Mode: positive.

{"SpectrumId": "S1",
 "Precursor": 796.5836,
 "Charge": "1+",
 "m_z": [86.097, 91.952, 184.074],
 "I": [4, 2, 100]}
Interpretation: The ion is C45H83NO8P+. Likely class: Glycerophospholipids. RT 9.5 min. CE 27.5.
Fragment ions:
- 184.074 C5H15NO4P+

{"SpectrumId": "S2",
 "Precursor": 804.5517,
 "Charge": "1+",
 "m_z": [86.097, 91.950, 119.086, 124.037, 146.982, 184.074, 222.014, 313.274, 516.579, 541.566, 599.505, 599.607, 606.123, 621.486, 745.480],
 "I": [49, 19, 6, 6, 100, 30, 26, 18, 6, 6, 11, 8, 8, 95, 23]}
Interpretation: C44H80NNaO8P+; most likely C44H80NO8P as [M+Na]+. No structure assigned. Likely class: Glycerophospholipids. RT 9.5 min. CE 27.5.
Fragment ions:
- 745.480 C41H71NaO8P+ (loss of C3H9N)
- 313.274 C19H37O3+
- 222.014 C4H10NNaO6P+
- 146.982 C2H5NaO4P+
- 124.037 C4H7NNaO2+
- 119.086 C9H11+
- 86.097 C5H12N+

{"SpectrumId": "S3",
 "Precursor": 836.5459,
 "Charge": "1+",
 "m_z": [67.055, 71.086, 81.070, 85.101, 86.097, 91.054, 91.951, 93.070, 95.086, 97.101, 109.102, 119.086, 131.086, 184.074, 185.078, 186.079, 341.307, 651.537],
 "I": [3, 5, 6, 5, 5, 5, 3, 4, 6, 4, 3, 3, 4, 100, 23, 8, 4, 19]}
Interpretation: C46H79NO10P+; most likely C46H78NO10P as [M+H]+. No structure assigned. Likely class: Glycerophospholipids. RT 9.5 min. CE 27.5.
Fragment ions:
- 184.074 C5H15NO4P+
- 95.086 C7H11+
- 91.054 C7H7+
- 86.097 C5H12N+
- 85.101 C6H13+
- 81.070 C6H9+
- 71.086 C5H11+

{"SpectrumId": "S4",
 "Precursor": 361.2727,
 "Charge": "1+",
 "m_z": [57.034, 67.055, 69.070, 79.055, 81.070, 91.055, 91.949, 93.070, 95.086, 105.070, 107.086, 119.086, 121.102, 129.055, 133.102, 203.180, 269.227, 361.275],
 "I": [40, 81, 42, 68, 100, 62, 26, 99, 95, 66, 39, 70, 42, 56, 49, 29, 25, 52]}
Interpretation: Best ion formula, uncertain: C23H37O3+. RT 9.6 min. CE 27.5.
Fragment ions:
- 361.275 C23H37O3+ precursor
- 269.227 C20H29+ (loss of C3H8O3)
- 203.180 C15H23+ (loss of C8H14O3)
- 133.102 C10H13+
- 129.055 C6H9O3+
- 121.102 C9H13+
- 119.086 C9H11+
- 107.086 C8H11+
- 105.070 C8H9+
- 95.086 C7H11+
- 93.070 C7H9+
- 91.055 C7H7+
- 81.070 C6H9+
- 79.055 C6H7+
- 69.070 C5H9+
- 67.055 C5H7+
- 57.034 C3H5O+

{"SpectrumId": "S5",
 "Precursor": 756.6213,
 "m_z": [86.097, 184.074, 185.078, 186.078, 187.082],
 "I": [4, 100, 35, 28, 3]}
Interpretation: Unassigned. RT 9.6 min. CE 27.5.

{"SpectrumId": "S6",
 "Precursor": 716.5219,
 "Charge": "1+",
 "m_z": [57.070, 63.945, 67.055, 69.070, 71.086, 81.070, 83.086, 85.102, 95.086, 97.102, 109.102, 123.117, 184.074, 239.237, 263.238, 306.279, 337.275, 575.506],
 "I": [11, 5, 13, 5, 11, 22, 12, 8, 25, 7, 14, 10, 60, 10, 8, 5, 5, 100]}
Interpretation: The ion is C39H75NO8P+. Likely class: Glycerophospholipids. RT 9.6 min. CE 27.5.
Fragment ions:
- 575.506 C37H67O4+ (loss of C2H8NO4P)
- 337.275 C21H37O3+
- 306.279 C20H36NO+
- 263.238 C18H31O+
- 239.237 C16H31O+
- 184.074 C5H15NO4P+
- 123.117 C9H15+
- 109.102 C8H13+
- 97.102 C7H13+
- 95.086 C7H11+
- 85.102 C6H13+
- 83.086 C6H11+
- 81.070 C6H9+
- 71.086 C5H11+
- 69.070 C5H9+
- 67.055 C5H7+
- 57.070 C4H9+

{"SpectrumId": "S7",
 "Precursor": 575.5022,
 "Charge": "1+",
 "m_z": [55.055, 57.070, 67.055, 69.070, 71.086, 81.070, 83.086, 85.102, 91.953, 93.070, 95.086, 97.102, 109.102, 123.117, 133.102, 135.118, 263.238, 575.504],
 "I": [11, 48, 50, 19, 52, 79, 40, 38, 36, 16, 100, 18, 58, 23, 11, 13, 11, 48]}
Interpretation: The ion is C37H67O4+. Likely class: Glycerolipids. RT 9.6 min. CE 27.5.
Fragment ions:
- 575.504 C37H67O4+ precursor
- 263.238 C18H31O+
- 135.118 C10H15+
- 133.102 C10H13+
- 123.117 C9H15+
- 109.102 C8H13+
- 97.102 C7H13+
- 95.086 C7H11+
- 93.070 C7H9+
- 85.102 C6H13+
- 83.086 C6H11+
- 81.070 C6H9+
- 71.086 C5H11+
- 69.070 C5H9+
- 67.055 C5H7+
- 57.070 C4H9+
- 55.055 C4H7+

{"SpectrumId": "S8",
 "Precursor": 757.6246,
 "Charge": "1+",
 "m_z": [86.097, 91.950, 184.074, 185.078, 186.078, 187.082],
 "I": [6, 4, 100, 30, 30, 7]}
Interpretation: Lipid: SM 38:2;O2 (C43H85N2O6P, [M+H]+). Only the total of carbons and double bonds is known. RT 9.7 min. CE 27.5.
Fragment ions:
- 184.074 C5H15NO4P+
- 86.097 C5H12N+

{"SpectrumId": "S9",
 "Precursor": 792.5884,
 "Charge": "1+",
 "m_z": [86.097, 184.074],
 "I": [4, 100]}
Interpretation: ether phosphatidylcholine; PC O-38:6; C46H82NO7P; [M+H]+. RT 9.7 min. CE 27.5.
Fragment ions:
- 184.074 C5H15NO4P+

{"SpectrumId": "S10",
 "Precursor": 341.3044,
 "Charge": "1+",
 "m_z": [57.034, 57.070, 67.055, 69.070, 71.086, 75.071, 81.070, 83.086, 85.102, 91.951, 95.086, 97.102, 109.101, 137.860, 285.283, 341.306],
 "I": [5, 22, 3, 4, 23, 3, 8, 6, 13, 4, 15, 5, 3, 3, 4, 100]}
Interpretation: Lipid MG 18:0 (C21H42O4, [M+H-H2O]+); chains and positions are not fixed. RT 9.7 min. CE 27.5.
Fragment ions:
- 341.306 C21H41O3+ precursor
- 109.101 C8H13+
- 97.102 C7H13+
- 95.086 C7H11+
- 85.102 C6H13+
- 83.086 C6H11+
- 81.070 C6H9+
- 71.086 C5H11+
- 69.070 C5H9+
- 67.055 C5H7+
- 57.070 C4H9+
- 57.034 C3H5O+

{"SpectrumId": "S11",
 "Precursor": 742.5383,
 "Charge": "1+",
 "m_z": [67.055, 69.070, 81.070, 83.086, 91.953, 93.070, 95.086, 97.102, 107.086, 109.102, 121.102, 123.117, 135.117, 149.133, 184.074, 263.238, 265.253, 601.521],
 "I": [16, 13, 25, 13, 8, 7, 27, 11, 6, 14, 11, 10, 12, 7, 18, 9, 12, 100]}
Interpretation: The ion is C41H77NO8P+. Likely class: Glycerophospholipids. RT 9.8 min. CE 27.5.
Fragment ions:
- 601.521 C39H69O4+ (loss of C2H8NO4P)
- 265.253 C18H33O+
- 263.238 C18H31O+
- 184.074 C5H15NO4P+
- 149.133 C11H17+
- 135.117 C10H15+
- 123.117 C9H15+
- 121.102 C9H13+
- 109.102 C8H13+
- 107.086 C8H11+
- 97.102 C7H13+
- 95.086 C7H11+
- 93.070 C7H9+
- 83.086 C6H11+
- 81.070 C6H9+
- 69.070 C5H9+
- 67.055 C5H7+

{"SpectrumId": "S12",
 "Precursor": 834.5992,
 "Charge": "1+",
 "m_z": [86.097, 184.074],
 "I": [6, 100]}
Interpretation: phosphatidylcholine; PC 40:6; C48H84NO8P; [M+H]+. RT 9.8 min. CE 27.5.
Fragment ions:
- 184.074 C5H15NO4P+
- 86.097 C5H12N+

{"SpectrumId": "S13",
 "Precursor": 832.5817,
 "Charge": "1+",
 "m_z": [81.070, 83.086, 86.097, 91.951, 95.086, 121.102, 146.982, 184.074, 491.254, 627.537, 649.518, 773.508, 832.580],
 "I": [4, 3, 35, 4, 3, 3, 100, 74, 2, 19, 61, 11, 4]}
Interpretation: C46H84NNaO8P+; most likely C46H84NO8P as [M+Na]+. No structure assigned. Likely class: Glycerophospholipids. RT 9.8 min. CE 27.5.
Fragment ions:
- 832.580 C46H84NNaO8P+ precursor
- 773.508 C43H75NaO8P+ (loss of C3H9N)
- 146.982 C2H5NaO4P+
- 86.097 C5H12N+

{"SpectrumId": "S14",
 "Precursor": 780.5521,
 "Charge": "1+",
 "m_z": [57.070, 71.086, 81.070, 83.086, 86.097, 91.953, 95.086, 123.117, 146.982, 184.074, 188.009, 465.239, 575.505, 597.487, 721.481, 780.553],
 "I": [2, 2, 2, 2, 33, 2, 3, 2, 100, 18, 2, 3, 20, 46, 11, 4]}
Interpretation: C42H80NNaO8P+; most likely C42H80NO8P as [M+Na]+. No structure assigned. Likely class: Glycerophospholipids. RT 9.8 min. CE 27.5.
Fragment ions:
- 780.553 C42H80NNaO8P+ precursor
- 721.481 C39H71NaO8P+ (loss of C3H9N)
- 146.982 C2H5NaO4P+
- 86.097 C5H12N+

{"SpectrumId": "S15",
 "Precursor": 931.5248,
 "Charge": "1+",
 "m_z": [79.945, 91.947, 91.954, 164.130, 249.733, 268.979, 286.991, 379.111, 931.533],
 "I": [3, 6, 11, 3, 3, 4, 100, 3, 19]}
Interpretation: Unknown. RT 9.8 min. CE 27.5.

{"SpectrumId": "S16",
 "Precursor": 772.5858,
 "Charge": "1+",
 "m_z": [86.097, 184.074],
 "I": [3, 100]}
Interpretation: C43H83NO8P+; most likely C43H82NO8P as [M+H]+. No structure assigned. Likely class: Glycerophospholipids. RT 9.9 min. CE 27.5.
Fragment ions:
- 184.074 C5H15NO4P+

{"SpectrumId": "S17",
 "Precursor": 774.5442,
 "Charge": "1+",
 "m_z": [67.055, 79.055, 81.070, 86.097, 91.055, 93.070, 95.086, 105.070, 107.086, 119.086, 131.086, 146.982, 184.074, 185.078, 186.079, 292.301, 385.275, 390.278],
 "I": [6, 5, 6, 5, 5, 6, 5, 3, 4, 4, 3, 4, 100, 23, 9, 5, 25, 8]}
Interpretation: The ion is C45H77NO7P+. Likely class: Glycerophospholipids. RT 9.9 min. CE 27.5.
Fragment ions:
- 292.301 C20H38N+
- 184.074 C5H15NO4P+
- 95.086 C7H11+
- 93.070 C7H9+
- 91.055 C7H7+
- 86.097 C5H12N+
- 81.070 C6H9+
- 79.055 C6H7+
- 67.055 C5H7+

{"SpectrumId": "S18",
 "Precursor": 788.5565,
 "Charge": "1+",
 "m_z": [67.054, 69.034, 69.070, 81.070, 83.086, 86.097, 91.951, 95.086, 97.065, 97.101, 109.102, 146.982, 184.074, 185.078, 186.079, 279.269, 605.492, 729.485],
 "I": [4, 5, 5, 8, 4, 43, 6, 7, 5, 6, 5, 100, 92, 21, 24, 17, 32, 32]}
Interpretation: The ion is C44H80NNaO7P+. Likely class: Glycerophospholipids. RT 9.9 min. CE 27.5.
Fragment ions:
- 729.485 C41H71NaO7P+ (loss of C3H9N)
- 146.982 C2H5NaO4P+
- 109.102 C8H13+
- 97.101 C7H13+
- 97.065 C6H9O+
- 95.086 C7H11+
- 86.097 C5H12N+
- 83.086 C6H11+
- 81.070 C6H9+
- 69.070 C5H9+
- 69.034 C4H5O+
- 67.054 C5H7+

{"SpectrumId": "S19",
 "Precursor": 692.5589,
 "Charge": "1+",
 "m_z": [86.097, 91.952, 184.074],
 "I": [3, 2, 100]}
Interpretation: Lipid: PC O-30:0 (C38H78NO7P, [M+H]+). RT 9.9 min. CE 27.5.
Fragment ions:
- 184.074 C5H15NO4P+

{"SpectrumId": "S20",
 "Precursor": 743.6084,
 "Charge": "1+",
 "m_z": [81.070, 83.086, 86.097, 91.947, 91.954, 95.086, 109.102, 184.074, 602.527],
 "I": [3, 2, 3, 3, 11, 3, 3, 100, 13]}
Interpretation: [M+H]+ of SM 37:2;O2, C42H83N2O6P (rule-based lipid annotation). RT 9.9 min. CE 27.5.
Fragment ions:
- 602.527 C35H73NO4P+ (loss of C7H11NO2)
- 184.074 C5H15NO4P+

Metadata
Species: Mus musculus
Instrument: Thermo Q Exactive Orbitrap
Study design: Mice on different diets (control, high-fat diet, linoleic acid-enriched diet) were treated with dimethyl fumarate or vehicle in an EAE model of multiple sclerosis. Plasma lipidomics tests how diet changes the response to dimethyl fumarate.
Sample metadata: treatment: dimethyl fumarate; medium: control diet; material: blood plasma; sample source: Plasma; chromatography: Reversed phase; Thermo Acclaim C30 (150 x 2.1mm,3um)
Data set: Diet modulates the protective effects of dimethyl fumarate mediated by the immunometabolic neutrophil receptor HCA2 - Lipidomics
